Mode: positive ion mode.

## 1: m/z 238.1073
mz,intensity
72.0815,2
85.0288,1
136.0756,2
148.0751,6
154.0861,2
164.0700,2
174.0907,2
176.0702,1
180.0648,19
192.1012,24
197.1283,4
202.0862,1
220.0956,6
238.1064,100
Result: The ion is C12H16NO4+. Confidence 1.00. Retention 756 s.
Annotated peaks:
  72.0815: C4H10N+
  85.0288: C4H5O2+
  136.0756: C8H10NO+
  148.0751: C9H10NO+
  154.0861: C8H12NO2+
  164.0700: C9H10NO2+
  174.0907: C11H12NO+
  176.0702: C10H10NO2+
  180.0648: C9H10NO3+
  192.1012: C11H14NO2+
  202.0862: C12H12NO2+
  220.0956: C12H14NO3+
  238.1064: C12H16NO4+ precursor

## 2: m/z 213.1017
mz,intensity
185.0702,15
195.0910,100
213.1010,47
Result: C13H13N2O+; most likely C13H12N2O as [M+H]+. No structure assigned. Confidence 0.91. Retention 766 s.
Annotated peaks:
  185.0702: C11H9N2O+
  195.0910: C13H11N2+
  213.1010: C13H13N2O+ precursor

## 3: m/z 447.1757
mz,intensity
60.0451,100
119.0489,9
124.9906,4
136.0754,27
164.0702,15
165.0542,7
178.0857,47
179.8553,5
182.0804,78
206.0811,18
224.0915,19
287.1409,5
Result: The ion is C22H27N2O8+. Confidence 0.91. Retention 685 s.
Ranked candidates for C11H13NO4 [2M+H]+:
  0.12 3-acetamido-2-hydroxy-3-phenylpropanoic acid, CC(=O)NC(c1ccccc1)C(O)C(=O)O (in silico)
  0.88 something else
Annotated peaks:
  60.0451: C2H6NO+
  119.0489: C8H7O+
  136.0754: C8H10NO+
  164.0702: C9H10NO2+
  165.0542: C9H9O3+
  178.0857: C10H12NO2+
  182.0804: C9H12NO3+
  206.0811: C11H12NO3+
  224.0915: C11H14NO4+

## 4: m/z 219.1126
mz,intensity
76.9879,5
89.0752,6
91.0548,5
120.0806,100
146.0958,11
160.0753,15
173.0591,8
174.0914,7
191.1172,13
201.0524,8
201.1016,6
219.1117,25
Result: C12H15N2O2+; most likely C12H14N2O2 as [M+H]+. No structure assigned. Likely class: Carboxylic acids and derivatives. Confidence 0.87. Retention 731 s.
Ranked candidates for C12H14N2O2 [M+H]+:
  0.31 Cyclo(L-Phe-Ala), CC1NC(=O)C(Cc2ccccc2)NC1=O
  0.69 something else
Annotated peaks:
  91.0548: C7H7+
  120.0806: C8H10N+
  146.0958: C10H12N+
  160.0753: C10H10NO+
  173.0591: C11H9O2+
  174.0914: C11H12NO+
  191.1172: C11H15N2O+
  201.1016: C12H13N2O+
  219.1117: C12H15N2O2+ precursor

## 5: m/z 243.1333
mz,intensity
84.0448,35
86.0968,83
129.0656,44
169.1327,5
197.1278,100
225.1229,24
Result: C11H19N2O4+; most likely C11H18N2O4 as [M+H]+. No structure assigned. Confidence 0.84. Retention 665 s.
Ranked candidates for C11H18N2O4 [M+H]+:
  0.07 3-(5-butan-2-yl-3,6-dioxopiperazin-2-yl)propanoic acid, CCC(C)C1NC(=O)C(CCC(=O)O)NC1=O
  0.06 PyroglutamylIsoleucine, CCC(C)C(NC(=O)C1CCC(=O)N1)C(=O)O
  0.05 Pyroglutamylleucine, CC(C)CC(NC(=O)C1CCC(=O)N1)C(=O)O
  0.82 something else
Annotated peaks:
  84.0448: C4H6NO+
  86.0968: C5H12N+
  129.0656: C5H9N2O2+
  169.1327: C9H17N2O+
  197.1278: C10H17N2O2+
  225.1229: C11H17N2O3+

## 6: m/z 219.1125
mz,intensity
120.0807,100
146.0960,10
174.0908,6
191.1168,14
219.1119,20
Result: The ion is C12H15N2O2+. Likely class: Carboxylic acids and derivatives. Confidence 1.00. Retention 768 s.
Ranked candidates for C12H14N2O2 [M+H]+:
  0.46 Cyclo(L-Phe-Ala), CC1NC(=O)C(Cc2ccccc2)NC1=O
  0.54 something else
Annotated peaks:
  120.0807: C8H10N+
  146.0960: C10H12N+
  174.0908: C11H12NO+
  191.1168: C11H15N2O+
  219.1119: C12H15N2O2+ precursor

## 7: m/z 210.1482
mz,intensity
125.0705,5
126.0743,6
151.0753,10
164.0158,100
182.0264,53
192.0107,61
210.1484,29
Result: Not annotated. Retention 752 s.

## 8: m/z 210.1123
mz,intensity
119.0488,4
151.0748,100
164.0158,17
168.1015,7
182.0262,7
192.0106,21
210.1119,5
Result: Level 3: C11H15NO3 | [M+H]+ | C(C)(=O)NCCc1ccc(O)c(OC)c1 or isomer. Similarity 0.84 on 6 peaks. Retention 699 s.
Annotated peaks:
  119.0488: C8H7O+
  151.0748: C9H11O2+
  168.1015: C9H14NO2+
  210.1119: C11H16NO3+ precursor

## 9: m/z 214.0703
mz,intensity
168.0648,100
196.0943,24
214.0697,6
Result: The ion is C9H12NO5+. Confidence 0.91. Retention 773 s.
Ranked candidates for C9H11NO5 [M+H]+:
  0.19 6-Hydroxydopa, NC(Cc1cc(O)c(O)cc1O)C(=O)O
  0.05 3,4,5-Trihydroxyphenylalanine, NC(Cc1cc(O)c(O)c(O)c1)C(=O)O
  0.76 something else
Annotated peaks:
  168.0648: C8H10NO3+
  214.0697: C9H12NO5+ precursor

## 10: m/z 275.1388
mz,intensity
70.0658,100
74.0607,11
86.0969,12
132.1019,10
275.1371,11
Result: C15H19N2O3+; most likely C15H18N2O3 as [M+H]+. No structure assigned. Likely class: Carboxylic acids and derivatives. Confidence 0.85. Retention 704 s.
Annotated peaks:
  70.0658: C4H8N+
  74.0607: C3H8NO+
  86.0969: C5H12N+
  132.1019: C6H14NO2+
  275.1371: C15H19N2O3+ precursor

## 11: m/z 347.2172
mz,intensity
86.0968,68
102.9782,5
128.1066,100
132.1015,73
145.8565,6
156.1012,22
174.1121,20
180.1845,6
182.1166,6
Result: The ion is C16H31N2O6+. Likely class: Carboxylic acids and derivatives. Confidence 1.00. Retention 771 s.
Ranked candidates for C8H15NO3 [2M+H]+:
  0.30 N-acetyl-l-leucine, CC(=O)NC(CC(C)C)C(=O)O
  0.05 N-Acetyl-allo-isoleucine, CCC(C)C(NC(C)=O)C(=O)O
  0.04 N-acetyl-d-norleucine, CCCCC(NC(C)=O)C(=O)O
  0.61 something else
Annotated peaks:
  86.0968: C5H12N+
  128.1066: C7H14NO+
  132.1015: C6H14NO2+
  156.1012: C8H14NO2+
  174.1121: C8H16NO3+
  182.1166: C10H16NO2+

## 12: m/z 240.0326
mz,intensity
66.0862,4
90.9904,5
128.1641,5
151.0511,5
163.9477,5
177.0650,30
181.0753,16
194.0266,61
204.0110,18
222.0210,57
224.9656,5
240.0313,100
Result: C10H10NO4S+; most likely C10H9NO4S as [M+H]+. No structure assigned. Confidence 0.93. Retention 665 s.
Ranked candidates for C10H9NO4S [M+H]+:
  0.19 3-(1,3-benzothiazol-2-yl)-2,3-dihydroxypropanoic acid, O=C(O)C(O)C(O)c1nc2ccccc2s1
  0.81 something else
Annotated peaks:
  194.0266: C9H8NO2S+
  204.0110: C10H6NO2S+
  222.0210: C10H8NO3S+
  240.0313: C10H10NO4S+ precursor

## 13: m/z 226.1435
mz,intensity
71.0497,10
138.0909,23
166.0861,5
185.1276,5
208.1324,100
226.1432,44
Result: C12H20NO3+; most likely C12H19NO3 as [M+H]+. No structure assigned. Confidence 0.98. Retention 759 s.
Annotated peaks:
  71.0497: C4H7O+
  138.0909: C8H12NO+
  166.0861: C9H12NO2+
  208.1324: C12H18NO2+
  226.1432: C12H20NO3+ precursor

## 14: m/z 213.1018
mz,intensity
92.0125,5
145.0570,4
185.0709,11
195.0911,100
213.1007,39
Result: C13H13N2O+; most likely C13H12N2O as [M+H]+. No structure assigned. Confidence 0.90. Retention 716 s.
Ranked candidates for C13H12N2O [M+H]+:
  0.18 Cordysinin C, CC(O)c1nccc2c1[nH]c1ccccc12
  0.82 something else
Annotated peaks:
  185.0709: C11H9N2O+
  195.0911: C13H11N2+
  213.1007: C13H13N2O+ precursor

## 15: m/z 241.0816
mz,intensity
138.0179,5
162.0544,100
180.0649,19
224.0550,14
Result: The ion is C10H13N2O5+. Confidence 1.00. Retention 684 s.
Annotated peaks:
  138.0179: C6H4NO3+
  162.0544: C9H8NO2+
  180.0649: C9H10NO3+
  224.0550: C10H10NO5+

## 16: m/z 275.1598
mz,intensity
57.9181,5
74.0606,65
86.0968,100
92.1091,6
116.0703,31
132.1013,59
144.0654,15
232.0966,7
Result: C12H23N2O5+; most likely C12H22N2O5 as [M+H]+. No structure assigned. Confidence 1.00. Retention 724 s.
Annotated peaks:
  74.0606: C3H8NO+
  86.0968: C5H12N+
  116.0703: C5H10NO2+
  132.1013: C6H14NO2+
  144.0654: C6H10NO3+

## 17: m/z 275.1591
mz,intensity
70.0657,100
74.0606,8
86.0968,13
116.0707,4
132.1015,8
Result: C12H23N2O5+; most likely C12H22N2O5 as [M+H]+. No structure assigned. Likely class: Carboxylic acids and derivatives. Confidence 0.96. Retention 701 s.
Annotated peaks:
  70.0657: C4H8N+
  74.0606: C3H8NO+
  86.0968: C5H12N+
  116.0707: C5H10NO2+
  132.1015: C6H14NO2+

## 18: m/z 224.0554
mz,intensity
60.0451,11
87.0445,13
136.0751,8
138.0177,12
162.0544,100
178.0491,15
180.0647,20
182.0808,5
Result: C10H10NO5+; most likely C10H9NO5 as [M+H]+. No structure assigned. Confidence 0.86. Retention 709 s.
Annotated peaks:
  60.0451: C2H6NO+
  87.0445: C4H7O2+
  136.0751: C8H10NO+
  138.0177: C6H4NO3+
  162.0544: C9H8NO2+
  178.0491: C9H8NO3+
  180.0647: C9H10NO3+

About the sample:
Species: Streptomyces coelicolor
Instrument: Diones UltiMate 3000
Preparation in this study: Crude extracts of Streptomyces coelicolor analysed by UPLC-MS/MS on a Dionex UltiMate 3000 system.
Project: Streptomyces data August 2019
Accession: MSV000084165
